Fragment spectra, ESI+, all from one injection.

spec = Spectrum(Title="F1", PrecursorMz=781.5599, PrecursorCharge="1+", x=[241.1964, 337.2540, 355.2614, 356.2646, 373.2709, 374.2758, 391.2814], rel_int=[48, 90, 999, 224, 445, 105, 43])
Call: Composition C48H77O8+; not identified further. Class: Steroids and steroid derivatives. tR 257 s.
Peaks:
- 391.2814 = C24H39O4+
- 373.2709 = C24H37O3+
- 355.2614 = C24H35O2+

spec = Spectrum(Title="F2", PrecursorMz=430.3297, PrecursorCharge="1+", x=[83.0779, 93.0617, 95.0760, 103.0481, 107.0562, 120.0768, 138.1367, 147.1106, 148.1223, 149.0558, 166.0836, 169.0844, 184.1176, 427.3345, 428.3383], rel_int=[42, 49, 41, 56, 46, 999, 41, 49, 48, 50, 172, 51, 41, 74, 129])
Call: Composition C27H44NO3+; not identified further. tR 532 s.

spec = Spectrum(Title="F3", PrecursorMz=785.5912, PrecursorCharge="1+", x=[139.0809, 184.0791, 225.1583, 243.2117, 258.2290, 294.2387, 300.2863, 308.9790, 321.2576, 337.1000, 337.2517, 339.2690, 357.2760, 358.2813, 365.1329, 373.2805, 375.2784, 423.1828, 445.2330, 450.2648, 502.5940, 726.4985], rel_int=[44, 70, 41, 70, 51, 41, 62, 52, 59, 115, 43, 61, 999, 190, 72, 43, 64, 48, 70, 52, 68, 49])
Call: Composition C48H81O8+; not identified further. tR 377 s.
Peaks:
- 357.2760 = C24H37O2+
- 339.2690 = C24H35O+
- 337.2517 = C24H33O+
- 321.2576 = C24H33+

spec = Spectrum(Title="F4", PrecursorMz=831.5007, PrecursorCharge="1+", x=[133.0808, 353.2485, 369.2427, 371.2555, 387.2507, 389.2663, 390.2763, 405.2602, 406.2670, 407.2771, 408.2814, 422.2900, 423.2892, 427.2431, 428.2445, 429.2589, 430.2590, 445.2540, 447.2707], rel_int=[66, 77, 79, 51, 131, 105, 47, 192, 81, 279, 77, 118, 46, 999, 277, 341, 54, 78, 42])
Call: Composition C48H72NaO10+; not identified further. Class: Steroids and steroid derivatives. tR 313 s.
Peaks:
- 445.2540 = C24H38NaO6+
- 429.2589 = C24H38NaO5+
- 427.2431 = C24H36NaO5+
- 423.2892 = C28H39O3+
- 405.2602 = C22H38NaO5+
- 369.2427 = C24H33O3+

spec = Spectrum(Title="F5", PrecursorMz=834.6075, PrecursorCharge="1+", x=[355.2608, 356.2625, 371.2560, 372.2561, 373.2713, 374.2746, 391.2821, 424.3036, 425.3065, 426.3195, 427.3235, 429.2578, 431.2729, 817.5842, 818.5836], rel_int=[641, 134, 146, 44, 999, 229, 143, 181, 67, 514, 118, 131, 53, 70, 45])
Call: Composition C48H84NO10+; not identified further. Class: Steroids and steroid derivatives. tR 328 s.
Peaks:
- 817.5842 = C48H81O10+ (loss of NH3)
- 431.2729 = C33H35+
- 429.2578 = C33H33+
- 426.3195 = C24H44NO5+
- 424.3036 = C24H42NO5+
- 391.2821 = C24H39O4+
- 373.2713 = C24H37O3+
- 371.2560 = C24H35O3+
- 355.2608 = C24H35O2+

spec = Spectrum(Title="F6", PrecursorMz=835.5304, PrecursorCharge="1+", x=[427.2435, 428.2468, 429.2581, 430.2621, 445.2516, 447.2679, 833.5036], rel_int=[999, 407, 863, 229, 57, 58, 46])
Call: Composition C48H76NaO10+; not identified further. tR 311 s.
Peaks:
- 447.2679 = C33H35O+
- 445.2516 = C33H33O+
- 427.2435 = C24H36NaO5+

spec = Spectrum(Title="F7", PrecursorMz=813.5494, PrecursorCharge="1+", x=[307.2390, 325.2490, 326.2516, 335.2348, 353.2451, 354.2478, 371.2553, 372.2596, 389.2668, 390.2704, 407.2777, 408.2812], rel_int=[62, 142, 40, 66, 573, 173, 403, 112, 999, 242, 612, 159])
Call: Composition C48H77O10+; not identified further. Class: Steroids and steroid derivatives. tR 280 s.
Peaks:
- 407.2777 = C24H39O5+
- 389.2668 = C24H37O4+
- 371.2553 = C24H35O3+
- 353.2451 = C24H33O2+
- 335.2348 = C24H31O+

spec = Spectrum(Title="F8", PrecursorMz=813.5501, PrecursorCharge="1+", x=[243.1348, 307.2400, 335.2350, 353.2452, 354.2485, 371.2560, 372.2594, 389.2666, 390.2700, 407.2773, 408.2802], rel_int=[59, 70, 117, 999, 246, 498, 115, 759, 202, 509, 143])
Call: Composition C48H77O10+; not identified further. Class: Steroids and steroid derivatives. tR 309 s.
Peaks:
- 407.2773 = C24H39O5+
- 389.2666 = C24H37O4+
- 371.2560 = C24H35O3+
- 353.2452 = C24H33O2+
- 335.2350 = C24H31O+
- 307.2400 = C23H31+

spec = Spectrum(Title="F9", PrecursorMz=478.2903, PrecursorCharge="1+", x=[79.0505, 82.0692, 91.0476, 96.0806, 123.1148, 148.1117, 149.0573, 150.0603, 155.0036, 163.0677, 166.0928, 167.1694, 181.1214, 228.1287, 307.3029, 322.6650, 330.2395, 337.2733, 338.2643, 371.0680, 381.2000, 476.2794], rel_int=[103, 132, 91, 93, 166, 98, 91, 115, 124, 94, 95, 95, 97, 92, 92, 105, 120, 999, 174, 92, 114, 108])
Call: [M+H]+ of LPE 18:2, C23H44NO7P (rule-based lipid annotation). tR 387 s.
Peaks:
- 337.2733 = C21H37O3+
- 181.1214 = C11H17O2+
- 148.1117 = C10H14N+
- 96.0806 = C6H10N+

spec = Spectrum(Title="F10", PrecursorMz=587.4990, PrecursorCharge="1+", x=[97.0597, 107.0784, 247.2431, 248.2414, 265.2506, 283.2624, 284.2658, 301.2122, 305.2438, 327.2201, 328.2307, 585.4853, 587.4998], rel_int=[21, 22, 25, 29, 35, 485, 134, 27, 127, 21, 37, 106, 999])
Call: Composition C36H68NaO4+; not identified further. tR 722 s.
Peaks:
- 587.4998 = C36H68NaO4+ (precursor)
- 305.2438 = C18H34NaO2+
- 301.2122 = C18H30NaO2+
- 283.2624 = C18H35O2+

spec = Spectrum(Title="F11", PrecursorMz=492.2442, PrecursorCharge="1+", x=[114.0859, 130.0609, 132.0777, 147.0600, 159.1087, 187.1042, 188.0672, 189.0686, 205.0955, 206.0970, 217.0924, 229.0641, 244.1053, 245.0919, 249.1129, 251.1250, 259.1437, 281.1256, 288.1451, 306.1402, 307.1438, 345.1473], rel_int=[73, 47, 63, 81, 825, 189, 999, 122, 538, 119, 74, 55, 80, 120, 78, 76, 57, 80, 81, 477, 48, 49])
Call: C23H34N5O7+; most likely C23H33N5O7 as [M+H]+. No structure assigned. tR 210 s.
Peaks:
- 306.1402 = C10H20N5O6+
- 288.1451 = C14H18N5O2+
- 259.1437 = C15H19N2O2+
- 249.1129 = C15H13N4+
- 245.0919 = C13H13N2O3+
- 229.0641 = C17H9O+
- 217.0924 = C7H13N4O4+
- 130.0609 = C4H8N3O2+
Structure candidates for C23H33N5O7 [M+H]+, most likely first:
- 21% CC(C)C(NC(=O)C(N)CO)C(=O)NC(C(=O)NC(Cc1c[nH]c2ccccc12)C(=O)O)C(C)O (in silico)
- 79% something else

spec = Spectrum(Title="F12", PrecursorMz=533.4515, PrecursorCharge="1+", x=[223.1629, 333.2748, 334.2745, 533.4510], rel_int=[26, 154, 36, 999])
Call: C32H62NaO4+; most likely C32H62O4 as [M+Na]+. No structure assigned. Class: Fatty Acyls. This ion alone may not settle the call. tR 665 s.
Peaks:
- 533.4510 = C32H62NaO4+ (precursor)
- 333.2748 = C20H38NaO2+

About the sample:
Organism or sample type: Homo sapiens
MS platform: maXis
Study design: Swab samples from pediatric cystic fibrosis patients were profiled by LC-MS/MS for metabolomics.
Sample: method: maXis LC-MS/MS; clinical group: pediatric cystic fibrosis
Dataset: Pediatric CF samples
